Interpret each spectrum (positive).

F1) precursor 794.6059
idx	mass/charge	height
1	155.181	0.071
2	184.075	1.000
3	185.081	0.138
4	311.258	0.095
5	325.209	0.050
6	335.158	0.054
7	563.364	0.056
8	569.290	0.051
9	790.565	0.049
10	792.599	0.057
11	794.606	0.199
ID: Level 3: PC O-38:5 | C46H84NO7P | [M+H]+. Retention 520 s.
Annotated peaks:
m/z 155.181 C11H23+
m/z 185.081 C9H13O4+
m/z 311.258 C19H35O3+

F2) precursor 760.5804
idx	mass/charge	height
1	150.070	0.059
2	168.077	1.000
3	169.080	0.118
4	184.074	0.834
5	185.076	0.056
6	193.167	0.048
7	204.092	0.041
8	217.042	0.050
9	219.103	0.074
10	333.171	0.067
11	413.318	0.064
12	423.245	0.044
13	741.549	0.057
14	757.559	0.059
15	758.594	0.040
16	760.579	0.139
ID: Level 3: PC 34:1 | C42H82NO8P | [M+H]+. Sum composition; the individual chains are not resolved. Retention 534 s.
Annotated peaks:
m/z 184.074 C5H15NO4P+
m/z 219.103 C13H15O3+
m/z 333.171 C19H25O5+
m/z 760.579 precursor

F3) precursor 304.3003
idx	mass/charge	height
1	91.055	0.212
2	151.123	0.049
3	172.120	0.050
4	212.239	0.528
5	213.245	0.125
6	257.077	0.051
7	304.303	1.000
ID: Benzododecinium, CCCCCCCCCCCC[N+](C)(C)Cc1ccccc1 or a close isomer (C21H38N, [M]+). Likely class: Benzene and substituted derivatives. Estimated probability 0.95. Retention 841 s.
Structure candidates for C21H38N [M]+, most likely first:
Benzododecinium, CCCCCCCCCCCC[N+](C)(C)Cc1ccccc1: 0.95
none of these: 0.05
Annotated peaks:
m/z 91.055 C7H7+
m/z 212.239 C14H30N+ (loss of C7H8)
m/z 304.303 precursor

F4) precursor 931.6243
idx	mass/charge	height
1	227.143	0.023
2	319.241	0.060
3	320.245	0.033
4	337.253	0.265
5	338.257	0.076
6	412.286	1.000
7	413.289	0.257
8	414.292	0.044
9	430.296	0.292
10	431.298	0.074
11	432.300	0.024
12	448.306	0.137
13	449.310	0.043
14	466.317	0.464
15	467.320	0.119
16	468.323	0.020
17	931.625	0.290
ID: Ion formula C52H87N2O12+; adduct and structure open. Likely class: Steroids and steroid derivatives. Estimated probability 1.00. Retention 338 s.
Annotated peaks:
m/z 337.253 C24H33O+
m/z 412.286 C26H38NO3+
m/z 430.296 C26H40NO4+
m/z 448.306 C26H42NO5+
m/z 466.317 C26H44NO6+
m/z 931.625 precursor

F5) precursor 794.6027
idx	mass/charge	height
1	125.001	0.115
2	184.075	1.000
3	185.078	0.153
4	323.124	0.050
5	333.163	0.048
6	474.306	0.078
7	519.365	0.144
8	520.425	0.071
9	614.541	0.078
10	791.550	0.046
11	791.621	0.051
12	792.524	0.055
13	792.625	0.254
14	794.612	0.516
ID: Lipid: PC O-38:5 (C46H84NO7P, [M+H]+). Retention 665 s.
Annotated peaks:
m/z 125.001 C2H6O4P+
m/z 323.124 C13H24O7P+
m/z 519.365 C31H52O4P+
m/z 794.612 precursor

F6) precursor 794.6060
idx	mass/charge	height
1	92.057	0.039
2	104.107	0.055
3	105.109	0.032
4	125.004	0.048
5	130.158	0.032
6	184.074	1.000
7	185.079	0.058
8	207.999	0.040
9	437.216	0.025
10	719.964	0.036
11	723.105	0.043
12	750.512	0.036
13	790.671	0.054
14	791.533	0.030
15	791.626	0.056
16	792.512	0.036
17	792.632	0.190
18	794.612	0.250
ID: Lipid: PC O-38:5 (C46H84NO7P, [M+H]+). Only the total of carbons and double bonds is known. Retention 652 s.
Annotated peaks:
m/z 104.107 C5H14NO+
m/z 184.074 C5H15NO4P+
m/z 794.612 precursor

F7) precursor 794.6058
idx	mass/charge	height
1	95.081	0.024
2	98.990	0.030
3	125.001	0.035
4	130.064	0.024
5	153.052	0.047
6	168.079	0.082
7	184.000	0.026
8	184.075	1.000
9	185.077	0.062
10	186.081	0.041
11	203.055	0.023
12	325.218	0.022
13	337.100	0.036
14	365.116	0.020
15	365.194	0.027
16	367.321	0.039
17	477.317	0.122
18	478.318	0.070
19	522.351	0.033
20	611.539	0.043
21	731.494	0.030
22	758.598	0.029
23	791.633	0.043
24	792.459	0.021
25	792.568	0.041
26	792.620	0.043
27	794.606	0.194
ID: Level 3: PC O-38:5 | C46H84NO7P | [M+H]+. Only the total of carbons and double bonds is known. Retention 622 s.
Annotated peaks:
m/z 168.079 C5H15NO3P+
m/z 477.317 C28H46O4P+
m/z 611.539 C41H71O3+ (loss of C5H14NO4P)
m/z 794.606 precursor

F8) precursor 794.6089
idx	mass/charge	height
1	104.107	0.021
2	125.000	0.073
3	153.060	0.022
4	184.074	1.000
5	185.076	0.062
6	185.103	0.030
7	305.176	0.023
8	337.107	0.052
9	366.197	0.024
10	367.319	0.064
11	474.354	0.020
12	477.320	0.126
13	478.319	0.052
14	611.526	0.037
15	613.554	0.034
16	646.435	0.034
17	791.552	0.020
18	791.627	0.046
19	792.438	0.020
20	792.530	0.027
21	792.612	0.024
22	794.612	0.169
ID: ether phosphatidylcholine; PC O-38:5; C46H84NO7P; [M+H]+. Only the total of carbons and double bonds is known. Retention 621 s.
Annotated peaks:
m/z 125.000 C2H6O4P+
m/z 184.074 C5H15NO4P+
m/z 367.319 C23H43O3+
m/z 794.612 precursor

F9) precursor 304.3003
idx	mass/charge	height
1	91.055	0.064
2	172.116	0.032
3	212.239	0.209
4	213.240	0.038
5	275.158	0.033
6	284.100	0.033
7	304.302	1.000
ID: Benzododecinium, CCCCCCCCCCCC[N+](C)(C)Cc1ccccc1 or a close isomer (C21H38N, [M]+). Estimated probability 0.94. Retention 839 s.
Structure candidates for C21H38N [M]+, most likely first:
Benzododecinium, CCCCCCCCCCCC[N+](C)(C)Cc1ccccc1: 0.94
none of these: 0.06
Annotated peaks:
m/z 91.055 C7H7+
m/z 212.239 C14H30N+ (loss of C7H8)
m/z 304.302 precursor

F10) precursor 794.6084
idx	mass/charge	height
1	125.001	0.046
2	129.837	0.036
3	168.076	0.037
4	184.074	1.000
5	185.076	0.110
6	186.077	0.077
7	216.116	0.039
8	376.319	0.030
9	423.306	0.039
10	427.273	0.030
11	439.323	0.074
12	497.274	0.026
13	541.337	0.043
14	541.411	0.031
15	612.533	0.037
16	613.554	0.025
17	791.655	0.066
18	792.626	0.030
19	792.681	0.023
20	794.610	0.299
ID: [M+H]+ of PC O-38:5, C46H84NO7P (rule-based lipid annotation). Only the total of carbons and double bonds is known. Retention 555 s.
Annotated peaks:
m/z 125.001 C2H6O4P+
m/z 184.074 C5H15NO4P+
m/z 794.610 precursor

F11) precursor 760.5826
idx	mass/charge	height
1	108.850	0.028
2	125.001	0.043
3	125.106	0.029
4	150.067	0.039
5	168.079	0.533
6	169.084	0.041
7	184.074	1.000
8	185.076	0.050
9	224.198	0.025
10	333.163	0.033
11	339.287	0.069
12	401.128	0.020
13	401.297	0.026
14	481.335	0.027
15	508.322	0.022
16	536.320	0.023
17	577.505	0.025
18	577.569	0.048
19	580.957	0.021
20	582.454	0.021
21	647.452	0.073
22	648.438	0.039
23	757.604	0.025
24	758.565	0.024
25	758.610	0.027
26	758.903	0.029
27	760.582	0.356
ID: Level 3: PC 34:1 | C42H82NO8P | [M+H]+. Sum composition; the individual chains are not resolved. Retention 592 s.
Annotated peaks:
m/z 125.001 C2H6O4P+
m/z 168.079 C5H15NO3P+
m/z 184.074 C5H15NO4P+
m/z 760.582 precursor

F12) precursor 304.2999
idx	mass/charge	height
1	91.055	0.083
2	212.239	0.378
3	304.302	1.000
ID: Benzododecinium, CCCCCCCCCCCC[N+](C)(C)Cc1ccccc1 or a close isomer (C21H38N, [M]+). Likely class: Benzene and substituted derivatives. Estimated probability 0.96. Retention 715 s.
Structure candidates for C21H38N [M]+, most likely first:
Benzododecinium, CCCCCCCCCCCC[N+](C)(C)Cc1ccccc1: 0.96
none of these: 0.04
Annotated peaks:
m/z 91.055 C7H7+
m/z 212.239 C14H30N+ (loss of C7H8)
m/z 304.302 precursor

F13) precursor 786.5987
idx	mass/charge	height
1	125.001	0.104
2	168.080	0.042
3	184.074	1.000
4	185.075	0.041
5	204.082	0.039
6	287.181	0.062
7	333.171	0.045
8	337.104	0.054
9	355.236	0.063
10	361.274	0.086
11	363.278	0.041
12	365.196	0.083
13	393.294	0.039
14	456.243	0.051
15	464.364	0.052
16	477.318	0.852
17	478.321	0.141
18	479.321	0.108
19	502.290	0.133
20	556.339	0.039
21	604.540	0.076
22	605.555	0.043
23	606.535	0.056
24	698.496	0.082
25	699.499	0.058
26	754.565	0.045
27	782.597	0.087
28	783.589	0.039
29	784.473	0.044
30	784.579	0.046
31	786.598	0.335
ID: Level 3: PC 36:2 | C44H84NO8P | [M+H]+. Retention 618 s.
Annotated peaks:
m/z 125.001 C2H6O4P+
m/z 184.074 C5H15NO4P+
m/z 287.181 C22H23+
m/z 333.171 C19H25O5+
m/z 361.274 C23H37O3+
m/z 502.290 C25H45NO7P+
m/z 604.540 C35H75NO4P+ (loss of C9H10O4)
m/z 699.499 C39H72O8P+ (loss of C5H13N)
m/z 786.598 precursor

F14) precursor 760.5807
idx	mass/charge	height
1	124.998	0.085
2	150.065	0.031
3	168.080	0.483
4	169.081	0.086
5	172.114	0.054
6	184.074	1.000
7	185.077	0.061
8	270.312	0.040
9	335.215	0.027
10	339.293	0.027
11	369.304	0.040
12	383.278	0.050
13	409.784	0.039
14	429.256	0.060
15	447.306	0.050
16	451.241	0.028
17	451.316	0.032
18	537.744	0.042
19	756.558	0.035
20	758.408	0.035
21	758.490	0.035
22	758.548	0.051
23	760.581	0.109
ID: Fragments are those of a phosphatidylcholine. Mass fits PC 34:1, C42H82NO8P, as [M+H]+. Retention 558 s.
Annotated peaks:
m/z 168.080 C5H15NO3P+
m/z 172.114 C12H14N+
m/z 184.074 C5H15NO4P+
m/z 383.278 C22H39O5+
m/z 760.581 precursor

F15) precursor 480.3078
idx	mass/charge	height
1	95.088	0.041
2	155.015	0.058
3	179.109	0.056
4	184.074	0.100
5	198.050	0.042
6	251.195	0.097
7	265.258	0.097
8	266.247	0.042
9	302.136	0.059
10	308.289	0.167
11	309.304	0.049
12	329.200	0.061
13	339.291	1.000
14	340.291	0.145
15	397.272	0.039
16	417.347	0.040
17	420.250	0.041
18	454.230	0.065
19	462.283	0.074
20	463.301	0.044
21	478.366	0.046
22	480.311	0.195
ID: Ion formula C23H47NO7P+; adduct and structure open. Likely class: Glycerophospholipids. Estimated probability 1.00. Retention 457 s.
Annotated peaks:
m/z 184.074 C5H15NO4P+
m/z 266.247 C17H32NO+
m/z 302.136 C10H25NO7P+ (loss of C13H22)
m/z 339.291 C21H39O3+ (loss of C2H8NO4P)
m/z 420.250 C20H39NO6P+ (loss of C3H8O)
m/z 480.311 precursor

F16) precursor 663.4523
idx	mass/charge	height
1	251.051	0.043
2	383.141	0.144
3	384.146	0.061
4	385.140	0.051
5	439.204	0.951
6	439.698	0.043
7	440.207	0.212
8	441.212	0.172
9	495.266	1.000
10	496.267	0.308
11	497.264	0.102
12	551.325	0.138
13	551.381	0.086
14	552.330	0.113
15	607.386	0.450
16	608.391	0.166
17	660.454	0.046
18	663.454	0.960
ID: [M+H]+ of Tris(2,4-di-tert-butylphenyl)phosphate (C42H63O4P); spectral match. CC(C)(C)c1ccc(OP(=O)(Oc2ccc(C(C)(C)C)cc2C(C)(C)C)Oc2ccc(C(C)(C)C)cc2C(C)(C)C)c(C(C)(C)C)c1. Class: Organic acids and derivatives > Organic phosphoric acids and derivatives. Retention 763 s.
Annotated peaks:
m/z 383.141 C22H24O4P+
m/z 439.204 C26H32O4P+
m/z 495.266 C30H40O4P+ (loss of C12H24)
m/z 663.454 precursor

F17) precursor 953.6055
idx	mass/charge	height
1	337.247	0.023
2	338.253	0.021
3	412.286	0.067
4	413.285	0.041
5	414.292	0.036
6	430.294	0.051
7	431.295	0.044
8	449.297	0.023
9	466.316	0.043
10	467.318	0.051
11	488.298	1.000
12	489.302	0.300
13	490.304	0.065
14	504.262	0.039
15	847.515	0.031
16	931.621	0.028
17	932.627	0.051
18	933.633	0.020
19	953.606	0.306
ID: Ion formula C52H86N2NaO12+; adduct and structure open. Likely class: Steroids and steroid derivatives. Estimated probability 1.00. Retention 340 s.

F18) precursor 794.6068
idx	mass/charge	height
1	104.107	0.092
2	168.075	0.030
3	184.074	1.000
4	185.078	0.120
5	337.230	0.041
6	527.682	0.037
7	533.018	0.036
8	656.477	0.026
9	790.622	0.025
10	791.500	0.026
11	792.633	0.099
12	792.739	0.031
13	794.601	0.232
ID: Lipid: PC O-38:5 (C46H84NO7P, [M+H]+). Retention 653 s.
Annotated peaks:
m/z 104.107 C5H14NO+
m/z 184.074 C5H15NO4P+
m/z 794.601 precursor

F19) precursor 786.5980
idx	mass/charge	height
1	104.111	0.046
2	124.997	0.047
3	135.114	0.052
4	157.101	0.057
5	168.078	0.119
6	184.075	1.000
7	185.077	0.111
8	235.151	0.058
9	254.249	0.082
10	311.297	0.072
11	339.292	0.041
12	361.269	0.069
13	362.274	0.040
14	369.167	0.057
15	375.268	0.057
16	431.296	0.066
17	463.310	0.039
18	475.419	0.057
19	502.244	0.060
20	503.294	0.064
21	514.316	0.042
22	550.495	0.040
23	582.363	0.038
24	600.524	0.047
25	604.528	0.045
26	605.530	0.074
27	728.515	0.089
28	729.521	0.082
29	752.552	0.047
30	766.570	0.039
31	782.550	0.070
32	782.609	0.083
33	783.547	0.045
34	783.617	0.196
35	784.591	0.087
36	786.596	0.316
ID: [M+H]+ of PC 36:2, C44H84NO8P (rule-based lipid annotation). Retention 608 s.
Annotated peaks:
m/z 157.101 C12H13+
m/z 168.078 C5H15NO3P+
m/z 235.151 C18H19+
m/z 254.249 C16H32NO+
m/z 311.297 C20H39O2+
m/z 475.419 C31H55O3+
m/z 786.596 precursor

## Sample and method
Organism or sample type: Tunicata
Acquired on: Bruker Maxis qTOF
Preparation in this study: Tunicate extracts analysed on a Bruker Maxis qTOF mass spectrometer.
Sample metadata: setting: South Africa marine collection; material: tunicate extract; method: Bruker Maxis qTOF
Dataset: South African Tunicate Collection
Tags: Tunicates
